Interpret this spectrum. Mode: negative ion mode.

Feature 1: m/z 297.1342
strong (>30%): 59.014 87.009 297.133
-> Composition C15H21O6-; not identified further. Another ion of the same compound would help confirm this. Elutes at 4.2 min. Energy setting: 30.
Peak assignments: 297.133: C15H21O6- (precursor); 87.009: C3H3O3-; 59.014: C2H3O2-

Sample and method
Organism or sample type: Caenorhabditis elegans
Acquired on: Thermo Orbitrap ID-X Tribrid
Preparation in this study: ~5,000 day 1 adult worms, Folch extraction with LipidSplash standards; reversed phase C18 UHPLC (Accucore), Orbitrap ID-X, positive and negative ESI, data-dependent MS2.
This injection: time: day 1 adult; genotype: osm-8(dr170) mutant; material: whole worms (day 1 adults); method: negative mode lipidomics, C18; medium: NGM plates with OP50, 51 mM NaCl
Data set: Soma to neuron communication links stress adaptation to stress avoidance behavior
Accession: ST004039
